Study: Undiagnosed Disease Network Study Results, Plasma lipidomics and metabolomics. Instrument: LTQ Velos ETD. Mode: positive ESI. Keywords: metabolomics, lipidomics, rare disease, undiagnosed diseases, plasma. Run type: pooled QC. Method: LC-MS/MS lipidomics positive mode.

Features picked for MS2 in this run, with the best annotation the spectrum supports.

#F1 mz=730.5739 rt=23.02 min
m/z 95.0854[0.03] 121.1013[0.03] 135.1171[0.03] 265.2530[0.03] 294.3159[0.11](C20H40N+) 339.2897[1.00](C21H39O3+) 340.2932[0.05] 392.2933[0.16].
Ion formula C41H81NO7P+; adduct and structure open. Likely class: Glycerophospholipids. (p = 1.00)

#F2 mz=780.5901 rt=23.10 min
m/z 91.0541[0.12](C7H7+) 93.0697[0.10](C7H9+) 95.0854[0.11](C7H11+) 107.0855[0.08](C8H11+) 117.0699[0.07](C9H9+) 119.0856[0.17](C9H11+) 121.1013[0.10](C9H13+) 129.0548[0.14](C6H9O3+) 131.0858[0.09](C10H11+) 133.1013[0.13](C10H13+) 147.1171[0.08](C11H15+) 157.1014[0.07](C12H13+) 171.1171[0.07](C13H15+) 203.1798[0.22](C15H23+) 269.2268[0.10](C20H29+) 322.3473[0.32](C22H44N+) 361.2743[1.00](C23H37O3+) 420.3246[0.45].
Ion formula C45H83NO7P+; adduct and structure open. (p = 1.00)

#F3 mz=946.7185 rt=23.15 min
m/z 126.9804[0.05] 184.0749[0.11](C12H10NO+) 236.2375[0.06](C16H30N+) 240.0525[0.04] 252.1699[0.04] 252.2688[0.08](C17H34N+) 264.2688[1.00](C18H34N+) 282.2798[0.11](C18H36NO+) 417.9023[0.04] 587.9907[0.04] 607.9200[0.04] 733.1507[0.04] 833.0099[0.04].
Ion C52H100NO13+, likely [M+H]+ of C52H99NO13; structure open. (p = 0.97)

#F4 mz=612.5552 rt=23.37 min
m/z 93.0697[0.08](C7H9+) 95.0854[0.17](C7H11+) 109.1009[0.10](C8H13+) 121.1006[0.11](C9H13+) 123.1166[0.10](C9H15+) 181.0296[0.09] 212.2067[0.07] 255.2330[0.26](C16H31O2+) 264.2690[0.56](C18H34N+) 283.2642[0.51](C18H35O2+) 284.2666[0.19] 304.7475[0.08] 313.2743[1.00](C19H37O3+) 339.2901[0.82](C21H39O3+) 390.3766[0.15] 406.8007[0.07] 553.1434[0.09] 577.5181[0.40](C37H69O4+ (loss of H2O + NH3)).
Ion formula C37H74NO5+; adduct and structure open. Likely class: Glycerolipids. (p = 1.00)

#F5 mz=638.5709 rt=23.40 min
m/z 95.0858[0.05](C7H11+) 97.1013[0.06](C7H13+) 109.1013[0.05](C8H13+) 121.1011[0.05](C9H13+) 135.1172[0.04] 265.2527[0.09](C18H33O+) 283.2629[0.18](C18H35O2+) 310.3109[0.18](C20H40NO+) 311.2917[0.13] 311.3174[0.09] 320.3561[0.03] 332.3948[0.03] 339.2896[1.00](C21H39O3+) 347.9108[0.03] 353.3468[0.06] 371.3634[0.05] 502.6101[0.03] 603.5352[0.17](C39H71O4+ (loss of H2O + NH3)).
Fragments are those of a diacylglycerol. Mass fits DG 18:1_18:1, C39H72O5, as [M+NH4]+. Chain lengths come from the fragments; sn-positions and double-bond positions are open.

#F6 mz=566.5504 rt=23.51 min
m/z 282.2796[1.00](C18H36NO+) 283.2636[0.04] 300.2902[0.36](C18H38NO2+) 310.3110[0.69](C20H40NO+) 328.3214[0.23](C20H42NO2+).
Ion C36H72NO3+, likely [M+H]+ of C36H71NO3; structure open. (p = 0.99).
Possible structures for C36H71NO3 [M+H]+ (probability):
- N-hexadecanoyl-N-(2-hydroxyethyl)octadecanamide, CCCCCCCCCCCCCCCCCC(=O)N(CCO)C(=O)CCCCCCCCCCCCCCC, p=6%
- CCCCCCCCCCCCCCCCCC(=O)NCCOC(=O)CCCCCCCCCCCCCCC (in silico), p=3%
- CCCCCCCCCCCCCCCCCC(=O)OCCNC(=O)CCCCCCCCCCCCCCC (in silico), p=3%
- something else, p=88%

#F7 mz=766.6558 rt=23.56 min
m/z 236.2377[0.05](C16H30N+) 252.2693[0.11](C17H34N+) 264.2689[1.00](C18H34N+) 282.2797[0.11](C18H36NO+) 588.6091[0.05](C40H78NO+) 604.6040[0.04].
Ion C46H88NO7+, likely [M+H-H2O]+ of C46H89NO8; structure open. (p = 0.99)

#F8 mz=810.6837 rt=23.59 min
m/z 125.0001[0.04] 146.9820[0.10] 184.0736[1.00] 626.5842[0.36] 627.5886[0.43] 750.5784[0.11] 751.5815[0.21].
Unassigned.

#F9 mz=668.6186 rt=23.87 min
m/z 283.2637[0.99](C18H35O2+) 311.2949[1.00](C20H39O2+) 668.6193[0.19](C41H82NO5+ (precursor)).
Best ion formula, uncertain: C41H82NO5+.

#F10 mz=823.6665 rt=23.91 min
m/z 146.9820[0.11](C2H5NaO4P+) 640.6011[1.00] 764.5941[0.43](C43H84NNaO6P+ (loss of C3H9N)) 823.6682[0.03](C46H93N2NaO6P+ (precursor)).
Ion C46H93N2NaO6P+, likely [M+Na]+ of C46H93N2O6P; structure open. (p = 0.92)

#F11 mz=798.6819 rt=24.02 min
m/z 146.9814[0.07] 184.0735[1.00] 185.0773[0.06] 250.2531[0.05](C17H32N+) 252.2687[0.09](C17H34N+) 264.2687[0.83](C18H34N+) 282.2794[0.10](C18H36NO+) 593.5881[0.06](C39H77O3+) 618.6168[0.03] 739.5614[0.11].
HexCer 18:1;O2/23:0, C47H91NO8, [M+H]+; hexosylceramide by its class-specific fragments. Double-bond positions are not determined.

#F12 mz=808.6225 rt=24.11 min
m/z 91.0541[0.09](C7H7+) 93.0697[0.06](C7H9+) 95.0854[0.09](C7H11+) 105.0699[0.08](C8H9+) 107.0855[0.07](C8H11+) 119.0856[0.14](C9H11+) 121.1013[0.09](C9H13+) 129.0548[0.10](C6H9O3+) 131.0858[0.07](C10H11+) 133.1014[0.11](C10H13+) 147.1172[0.06](C11H15+) 171.1171[0.05](C13H15+) 184.0736[0.13](C5H15NO4P+) 203.1798[0.18](C15H23+) 269.2267[0.09](C20H29+) 350.3787[0.24](C24H48N+) 361.2743[1.00](C23H37O3+) 448.3557[0.44](C24H51NO4P+).
Ion formula C47H87NO7P+; adduct and structure open. (p = 0.99)

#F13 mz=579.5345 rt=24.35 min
m/z 95.0853[0.53](C7H11+) 97.1010[0.20](C7H13+) 109.1011[0.38](C8H13+) 111.1167[0.10](C8H15+) 123.1169[0.21](C9H15+) 125.1327[0.03](C9H17+) 137.1326[0.10](C10H17+) 151.1478[0.03](C11H19+) 165.1637[0.03](C12H21+) 221.2265[0.03](C16H29+) 239.2374[0.15](C16H31O+) 249.2576[0.03](C18H33+) 267.2683[0.10](C18H35O+) 579.5347[1.00](C37H71O4+ (precursor)).
Ion formula C37H71O4+; adduct and structure open. (p = 1.00)

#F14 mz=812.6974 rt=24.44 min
m/z 184.0735[0.42] 252.2688[0.08](C17H34N+) 264.2687[1.00](C18H34N+) 282.2795[0.15](C18H36NO+) 632.6323[0.05](C42H82NO2+).
HexCer 18:1;O2/24:0, C48H93NO8, [M+H]+; hexosylceramide by its class-specific fragments.

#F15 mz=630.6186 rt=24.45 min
m/z 252.2694[0.14](C17H34N+) 264.2689[1.00](C18H34N+) 265.2722[0.13] 282.2797[0.23](C18H36NO+).
Head-group and chain ions give ceramide: Cer 18:1;O2/24:1, C42H81NO3, [M+H-H2O]+.

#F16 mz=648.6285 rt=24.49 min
m/z 95.9373[0.06] 167.9717[0.07] 252.2701[0.17] 262.2537[0.09](C18H32N+) 264.2686[1.00](C18H34N+) 280.2609[0.08] 282.2800[0.27](C18H36NO+) 283.8491[0.07] 300.2888[0.13](C18H38NO2+) 305.9819[0.06] 394.3633[0.06] 528.5798[0.07] 576.5145[0.06] 630.6148[0.15] 648.6295[0.70](C42H82NO3+ (precursor)).
Head-group and chain ions give ceramide: Cer 18:1;O2/24:1, C42H81NO3, [M+H]+. Double-bond positions are not determined.

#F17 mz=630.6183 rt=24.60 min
m/z 250.2537[0.12](C17H32N+) 252.2694[0.07](C17H34N+) 262.2535[1.00](C18H32N+) 264.2689[0.50](C18H34N+) 280.2640[0.20](C18H34NO+) 282.2797[0.11](C18H36NO+) 612.6100[0.04](C42H78NO+ (loss of H2O)).
Lipid: Cer 42:2;O2 (C42H81NO3, [M+H-H2O]+). Only the total of carbons and double bonds is known.

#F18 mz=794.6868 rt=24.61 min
m/z 252.2691[0.12](C17H34N+) 264.2688[1.00](C18H34N+) 282.2796[0.12](C18H36NO+) 616.6402[0.04](C42H82NO+) 669.6359[0.05].
Ion C48H92NO7+, likely [M+H-H2O]+ of C48H93NO8; structure open. (p = 0.98)

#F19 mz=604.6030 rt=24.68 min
m/z 224.2377[0.12](C15H30N+) 236.2376[1.00](C16H30N+) 250.2533[0.09](C17H32N+) 252.2691[0.11](C17H34N+) 254.2483[0.18](C16H32NO+) 264.2689[0.98](C18H34N+) 282.2794[0.19](C18H36NO+) 586.5930[0.08](C40H76NO+ (loss of H2O)) 604.6041[0.04](C40H78NO2+ (precursor)).
Level 3: Cer 40:1;O2 | C40H79NO3 | [M+H-H2O]+. Only the total of carbons and double bonds is known.

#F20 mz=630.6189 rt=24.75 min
m/z 250.2535[0.12](C17H32N+) 262.2532[1.00](C18H32N+) 264.2687[0.05](C18H34N+) 280.2638[0.20](C18H34NO+) 612.6090[0.05](C42H78NO+ (loss of H2O)).
Ion formula C42H80NO2+; adduct and structure open. (p = 1.00)
